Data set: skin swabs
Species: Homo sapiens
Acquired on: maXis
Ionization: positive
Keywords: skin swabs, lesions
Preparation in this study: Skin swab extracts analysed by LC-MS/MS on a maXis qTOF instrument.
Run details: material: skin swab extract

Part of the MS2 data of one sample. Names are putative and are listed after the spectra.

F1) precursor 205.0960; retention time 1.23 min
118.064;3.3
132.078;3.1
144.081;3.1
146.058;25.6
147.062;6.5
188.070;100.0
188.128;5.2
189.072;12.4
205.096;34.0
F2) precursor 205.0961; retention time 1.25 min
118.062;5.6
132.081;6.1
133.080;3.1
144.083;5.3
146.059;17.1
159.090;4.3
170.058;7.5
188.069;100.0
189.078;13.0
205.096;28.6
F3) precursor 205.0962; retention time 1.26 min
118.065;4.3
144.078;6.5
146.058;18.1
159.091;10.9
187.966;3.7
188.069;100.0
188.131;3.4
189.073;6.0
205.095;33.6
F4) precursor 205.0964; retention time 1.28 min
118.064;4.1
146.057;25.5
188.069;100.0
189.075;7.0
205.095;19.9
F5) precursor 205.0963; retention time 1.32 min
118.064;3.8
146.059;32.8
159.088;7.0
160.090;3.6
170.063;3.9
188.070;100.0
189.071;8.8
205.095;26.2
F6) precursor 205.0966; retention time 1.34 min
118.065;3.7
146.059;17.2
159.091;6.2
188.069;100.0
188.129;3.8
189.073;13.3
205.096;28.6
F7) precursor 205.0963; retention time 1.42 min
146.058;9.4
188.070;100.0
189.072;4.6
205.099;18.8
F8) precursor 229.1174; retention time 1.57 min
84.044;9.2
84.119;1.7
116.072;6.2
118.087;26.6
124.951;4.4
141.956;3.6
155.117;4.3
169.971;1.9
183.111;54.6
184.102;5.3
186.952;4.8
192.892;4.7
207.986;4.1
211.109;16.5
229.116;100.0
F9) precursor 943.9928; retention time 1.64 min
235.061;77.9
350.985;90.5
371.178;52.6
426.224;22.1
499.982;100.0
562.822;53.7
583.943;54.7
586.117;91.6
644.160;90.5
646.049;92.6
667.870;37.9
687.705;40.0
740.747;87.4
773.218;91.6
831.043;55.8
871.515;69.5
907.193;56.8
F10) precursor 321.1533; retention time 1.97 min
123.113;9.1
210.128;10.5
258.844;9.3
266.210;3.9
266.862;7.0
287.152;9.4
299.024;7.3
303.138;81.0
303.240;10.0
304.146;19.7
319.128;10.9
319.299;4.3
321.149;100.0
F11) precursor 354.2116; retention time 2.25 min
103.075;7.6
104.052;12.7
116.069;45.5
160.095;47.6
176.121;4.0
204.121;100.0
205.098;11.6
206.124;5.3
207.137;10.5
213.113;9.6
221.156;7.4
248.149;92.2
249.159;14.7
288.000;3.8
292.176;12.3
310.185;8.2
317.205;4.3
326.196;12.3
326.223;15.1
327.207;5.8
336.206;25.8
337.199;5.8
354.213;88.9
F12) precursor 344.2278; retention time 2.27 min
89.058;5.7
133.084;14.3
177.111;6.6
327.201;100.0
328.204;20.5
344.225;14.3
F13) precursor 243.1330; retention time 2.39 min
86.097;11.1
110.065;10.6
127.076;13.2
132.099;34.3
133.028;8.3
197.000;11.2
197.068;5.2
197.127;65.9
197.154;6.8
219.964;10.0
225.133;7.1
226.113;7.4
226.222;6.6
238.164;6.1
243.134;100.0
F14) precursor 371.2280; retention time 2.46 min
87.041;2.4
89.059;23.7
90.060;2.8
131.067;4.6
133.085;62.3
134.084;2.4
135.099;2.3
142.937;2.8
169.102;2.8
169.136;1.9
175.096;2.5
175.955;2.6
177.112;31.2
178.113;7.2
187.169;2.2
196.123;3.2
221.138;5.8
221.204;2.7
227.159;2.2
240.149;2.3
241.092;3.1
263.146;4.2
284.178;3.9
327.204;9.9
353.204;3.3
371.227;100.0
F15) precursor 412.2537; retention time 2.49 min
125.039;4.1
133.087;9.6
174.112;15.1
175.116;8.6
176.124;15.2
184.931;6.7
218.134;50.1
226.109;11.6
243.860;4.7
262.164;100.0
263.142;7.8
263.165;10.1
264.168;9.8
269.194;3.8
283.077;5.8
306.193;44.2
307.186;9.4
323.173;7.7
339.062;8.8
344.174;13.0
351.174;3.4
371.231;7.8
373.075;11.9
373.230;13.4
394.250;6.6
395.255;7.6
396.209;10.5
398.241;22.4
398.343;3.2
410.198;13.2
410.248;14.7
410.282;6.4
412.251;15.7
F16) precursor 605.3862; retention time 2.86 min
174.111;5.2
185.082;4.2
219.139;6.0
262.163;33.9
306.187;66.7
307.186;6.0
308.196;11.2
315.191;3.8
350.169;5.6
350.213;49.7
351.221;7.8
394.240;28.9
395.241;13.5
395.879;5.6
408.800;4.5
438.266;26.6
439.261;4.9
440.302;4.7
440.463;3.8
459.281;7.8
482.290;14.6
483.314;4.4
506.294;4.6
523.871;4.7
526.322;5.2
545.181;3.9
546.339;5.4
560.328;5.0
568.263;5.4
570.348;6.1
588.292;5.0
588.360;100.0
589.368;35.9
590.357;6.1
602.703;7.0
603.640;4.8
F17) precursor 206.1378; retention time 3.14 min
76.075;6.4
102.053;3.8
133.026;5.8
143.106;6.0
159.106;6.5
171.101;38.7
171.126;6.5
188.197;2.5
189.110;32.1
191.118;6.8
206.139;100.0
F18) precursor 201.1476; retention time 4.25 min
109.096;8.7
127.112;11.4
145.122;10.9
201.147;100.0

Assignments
F1 (205.0960): Tryptophan, C11H12N2O2, [M+H]+, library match (level 2). SMILES NC(Cc1c[nH]c2ccccc12)C(=O)O Could also be O=C(O)CNCc1c[nH]c2ccccc12. Compound class: Organoheterocyclic compounds / Indoles and derivatives.
Fragment ions: 118.064 C8H8N+ (C3H5NO2 lost); 144.081 C10H10N+ (CH3NO2 lost); 188.070 C11H10NO2+ (NH3 lost); 205.096 C11H13N2O2+ precursor
F2 (205.0961): [M+H]+, C11H12N2O2, NC(Cc1c[nH]c2ccccc12)C(=O)O, Tryptophan [level 2] Ambiguous: O=C(O)CNCc1c[nH]c2ccccc12 fits too. (Organoheterocyclic compounds / Indoles and derivatives).
Fragment ions: 132.081 C9H10N+ (C2H3NO2 lost); 146.059 C9H8NO+ (C2H5NO lost); 159.090 C10H11N2+ (CH2O2 lost); 170.058 C11H8NO+ (H2O + NH3 lost); 188.069 C11H10NO2+ (NH3 lost); 205.096 C11H13N2O2+ precursor
F3 (205.0962): Neutral formula C11H12N2O2 ([M+H]+); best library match Tryptophan, SMILES NC(Cc1c[nH]c2ccccc12)C(=O)O. The isomer O=C(O)CNCc1c[nH]c2ccccc12 fits about as well. (Organoheterocyclic compounds > Indoles and derivatives).
Fragment ions: 118.065 C8H8N+ (C3H5NO2 lost); 146.058 C9H8NO+ (C2H5NO lost); 159.091 C10H11N2+ (CH2O2 lost); 188.069 C11H10NO2+ (NH3 lost); 205.095 C11H13N2O2+ precursor
F4 (205.0964): Tryptophan, C11H12N2O2, [M+H]+, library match (level 2). SMILES NC(Cc1c[nH]c2ccccc12)C(=O)O The spectrum does not separate it from O=C(O)CNCc1c[nH]c2ccccc12. Belongs to Indoles and derivatives.
Fragment ions: 118.064 C8H8N+ (C3H5NO2 lost); 188.069 C11H10NO2+ (NH3 lost); 205.095 C11H13N2O2+ precursor
F5 (205.0963): [M+H]+, C11H12N2O2, c1cccc2[nH]cc(CC(N)C(=O)O)c12, Tryptophan [level 2] Alternative with the same formula: O=C(O)CNCc1c[nH]c2ccccc12. Class: Organoheterocyclic compounds > Indoles and derivatives.
Fragment ions: 118.064 C8H8N+ (C3H5NO2 lost); 146.059 C9H8NO+ (C2H5NO lost); 188.070 C11H10NO2+ (NH3 lost); 205.095 C11H13N2O2+ precursor
F6 (205.0966): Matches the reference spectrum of Tryptophan. Formula C11H12N2O2, ion [M+H]+, structure c1[nH]c2ccccc2c1CC(N)C(=O)O. Could also be O=C(O)CNCc1c[nH]c2ccccc12. Class: Indoles and derivatives.
Fragment ions: 118.065 C8H8N+ (C3H5NO2 lost); 146.059 C9H8NO+ (C2H5NO lost); 159.091 C10H11N2+ (CH2O2 lost); 188.069 C11H10NO2+ (NH3 lost); 205.096 C11H13N2O2+ precursor
F7 (205.0963): Tryptophan, C11H12N2O2, [M+H]+, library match (level 2). SMILES NC(Cc1c[nH]c2ccccc12)C(=O)O The isomer O=C(O)CNCc1c[nH]c2ccccc12 fits about as well. (Organoheterocyclic compounds > Indoles and derivatives).
Fragment ions: 188.070 C11H10NO2+ (NH3 lost); 205.099 C11H13N2O2+ precursor
F8 (229.1174): C10H17N2O4+; most likely C10H16N2O4 as [M+H]+. No structure assigned. Class: Carboxylic acids and derivatives.
Fragment ions: 84.044 C4H6NO+ (C6H11NO3 lost); 116.072 C5H10NO2+ (C5H7NO2 lost); 118.087 C5H12NO2+ (C5H5NO2 lost); 155.117 C8H15N2O+ (C2H2O3 lost); 183.111 C9H15N2O2+ (CH2O2 lost); 211.109 C10H15N2O3+ (H2O lost); 229.116 C10H17N2O4+ precursor
Ranked candidates for C10H16N2O4 [M+H]+: Pyroglutamylvaline, CC(C)C(NC(=O)C1CCC(=O)N1)C(=O)O 26%; other 74%
F9 (943.9928): No annotation.
F10 (321.1533): No annotation.
F11 (354.2116): C15H32NO8+; most likely C15H31NO8 as [M+H]+. No structure assigned.
Fragment ions: 103.075 C5H11O2+; 116.069 C5H10NO2+; 204.121 C9H18NO4+ (C6H14O4 lost); 207.137 C13H19O2+ (C2H13NO6 lost); 248.149 C11H22NO5+ (C4H10O3 lost); 292.176 C13H26NO6+ (C2H6O2 lost); 310.185 C13H28NO7+ (C2H4O lost); 354.213 C15H32NO8+ precursor
F12 (344.2278): C14H30O8, seen as [M+NH4]+; assigned to heptaethylene glycol, OCCOCCOCCOCCOCCOCCOCCO. Class: Organooxygen compounds.
Fragment ions: 89.058 C4H9O2+ (piece *CCOCCO); 177.111 C8H17O4+ (piece *CCOCCOCCOCCO); 327.201 C14H31O8+ (NH3 lost); 344.225 C14H34NO8+ precursor
Ranked candidates for C14H30O8 [M+NH4]+: heptaethylene glycol, OCCOCCOCCOCCOCCOCCOCCO 97%; other 3%
F13 (243.1330): C11H19N2O4+; most likely C11H18N2O4 as [M+H]+. No structure assigned. Class: Carboxylic acids and derivatives.
Fragment ions: 86.097 C5H12N+ (C6H7NO4 lost); 127.076 C7H11O2+ (C4H8N2O2 lost); 133.028 C8H5O2+ (C3H14N2O2 lost); 197.127 C10H17N2O2+ (CH2O2 lost); 243.134 C11H19N2O4+ precursor
Ranked candidates for C11H18N2O4 [M+H]+: Pyroglutamylleucine, CC(C)CC(NC(=O)C1CCC(=O)N1)C(=O)O 35%; PyroglutamylIsoleucine, CCC(C)C(NC(=O)C1CCC(=O)N1)C(=O)O 30%; 2-[(5-oxopyrrolidine-2-carbonyl)amino]hexanoic acid, CCCCC(NC(=O)C1CCC(=O)N1)C(=O)O 8%; other 27%
F14 (371.2280): Composition C16H35O9+; not identified further. Class: Organooxygen compounds.
Fragment ions: 89.059 C4H9O2+; 133.085 C6H13O3+; 169.102 C13H13+; 175.096 C8H15O4+ (C8H20O5 lost); 177.112 C8H17O4+ (C8H18O5 lost); 221.138 C10H21O5+ (C6H14O4 lost); 241.092 C8H17O8+ (C8H18O lost); 327.204 C14H31O8+ (C2H4O lost); 371.227 C16H35O9+ precursor
F15 (412.2537): Composition C18H38NO9+; not identified further. Another ion of the same compound would help confirm this.
Fragment ions: 133.087 C6H13O3+; 174.112 C8H16NO3+; 226.109 C11H16NO4+ (C7H22O5 lost); 262.164 C12H24NO5+ (C6H14O4 lost); 306.193 C14H28NO6+ (C4H10O3 lost); 371.231 C16H35O9+ (C2H3N lost); 398.241 C17H36NO9+ (CH2 lost); 412.251 C18H38NO9+ precursor
F16 (605.3862): Composition C26H57N2O13+; not identified further. Another ion of the same compound would help confirm this.
Fragment ions: 174.111 C8H16NO3+; 185.082 C9H13O4+; 219.139 C14H19O2+; 262.163 C12H24NO5+; 307.186 C13H27N2O6+; 440.302 C24H42NO6+ (C2H15NO7 lost); 459.281 C20H43O11+ (C6H14N2O2 lost); 483.314 C23H47O10+ (C3H10N2O3 lost); 506.294 C24H44NO10+ (C2H13NO3 lost); 526.322 C24H48NO11+ (C2H9NO2 lost); 560.328 C24H50NO13+ (C2H7N lost); 570.348 C26H52NO12+ (H2O + NH3 lost); 588.360 C26H54NO13+ (NH3 lost)
F17 (206.1378): Composition C9H20NO4+; not identified further.
Fragment ions: 76.075 C3H10NO+ (C6H10O3 lost); 102.053 C4H8NO2+ (C5H12O2 lost); 143.106 C8H15O2+ (CH5NO2 lost); 171.101 C9H15O3+ (H2O + NH3 lost); 189.110 C9H17O4+ (NH3 lost); 206.139 C9H20NO4+ precursor
Ranked candidates for C9H16O4 [M+NH4]+: Azelaic acid, O=C(O)CCCCCCCC(=O)O 20%; other 80%
F18 (201.1476): Composition C11H21O3+; not identified further.
Fragment ions: 127.112 C8H15O+ (C3H6O2 lost); 145.122 C8H17O2+ (C3H4O lost); 201.147 C11H21O3+ precursor
Ranked candidates for C11H20O3 [M+H]+: oxetan-3-yl octanoate, CCCCCCCC(=O)OC1COC1 10%; other 90%
